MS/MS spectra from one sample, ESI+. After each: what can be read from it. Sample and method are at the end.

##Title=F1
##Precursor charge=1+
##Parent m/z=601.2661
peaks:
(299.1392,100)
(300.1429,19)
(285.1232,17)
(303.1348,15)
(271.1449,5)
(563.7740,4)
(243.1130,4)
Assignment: Ion C33H37N4O7+, likely [M+H]+ of C33H36N4O7; structure open. Eluted at 4.2 min.
Annotated peaks: 303.1348: C16H19N2O4+; 299.1392: C17H19N2O3+; 285.1232: C16H17N2O3+; 271.1449: C16H19N2O2+; 243.1130: C14H15N2O2+

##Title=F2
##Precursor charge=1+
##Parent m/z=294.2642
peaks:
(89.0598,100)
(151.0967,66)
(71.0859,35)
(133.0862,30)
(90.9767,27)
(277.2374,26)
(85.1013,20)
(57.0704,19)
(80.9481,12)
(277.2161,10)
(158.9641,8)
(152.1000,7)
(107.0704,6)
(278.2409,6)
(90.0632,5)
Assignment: Ion C15H36NO4+, likely [M+NH4]+ of C15H32O4; structure open. Class: Organooxygen compounds. Eluted at 5.0 min.
Annotated peaks: 277.2374: C15H33O4+ loss of NH3; 151.0967: C6H15O4+ loss of C9H21N; 107.0704: C4H11O3+ loss of C11H25NO; 85.1013: C6H13+; 71.0859: C5H11+; 57.0704: C4H9+
Candidates for C15H32O4 [M+NH4]+, with the chance of each: 2-[2-(2-nonoxyethoxy)ethoxy]ethanol, CCCCCCCCCOCCOCCOCCO, p=0.49; 2-[2-[2-(7-methyloctoxy)ethoxy]ethoxy]ethanol, CC(C)CCCCCCOCCOCCOCCO, p=0.04; 2-[2-[2-(6-methyloctoxy)ethoxy]ethoxy]ethanol, CCC(C)CCCCCOCCOCCOCCO, p=0.04; not listed, p=0.43

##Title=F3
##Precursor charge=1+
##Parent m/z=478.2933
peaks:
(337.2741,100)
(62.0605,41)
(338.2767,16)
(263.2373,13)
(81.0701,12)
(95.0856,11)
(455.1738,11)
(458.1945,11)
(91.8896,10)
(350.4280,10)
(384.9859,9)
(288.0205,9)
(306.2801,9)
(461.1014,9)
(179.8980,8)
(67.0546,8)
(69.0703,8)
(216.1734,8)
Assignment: lysophosphatidylethanolamine; LPE 18:2; C23H44NO7P; [M+H]+. Eluted at 5.1 min.
Annotated peaks: 337.2741: C21H37O3+ loss of C2H8NO4P; 306.2801: C20H36NO+ loss of C3H9O6P; 263.2373: C18H31O+; 95.0856: C7H11+; 81.0701: C6H9+; 69.0703: C5H9+; 67.0546: C5H7+; 62.0605: C2H8NO+

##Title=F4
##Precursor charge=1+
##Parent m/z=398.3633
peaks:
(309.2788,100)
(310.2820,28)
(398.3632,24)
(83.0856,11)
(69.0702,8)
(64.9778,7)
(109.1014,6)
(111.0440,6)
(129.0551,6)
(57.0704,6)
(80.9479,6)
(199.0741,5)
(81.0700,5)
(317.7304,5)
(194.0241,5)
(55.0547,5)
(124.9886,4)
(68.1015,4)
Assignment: Ion formula C24H48NO3+; adduct and structure open. Class: Fatty Acyls. Eluted at 5.7 min.
Annotated peaks: 398.3632: C24H48NO3+ precursor; 309.2788: C20H37O2+ loss of C4H11NO; 129.0551: C6H9O3+; 111.0440: C6H7O2+; 109.1014: C8H13+; 83.0856: C6H11+; 81.0700: C6H9+; 69.0702: C5H9+; 57.0704: C4H9+; 55.0547: C4H7+
Candidates for C24H48NO3 [M]+, with the chance of each: CCCCCCCCC=CCCCCCCCC(=O)OCC[N+](C)(C)CCO, p=0.46; not listed, p=0.54

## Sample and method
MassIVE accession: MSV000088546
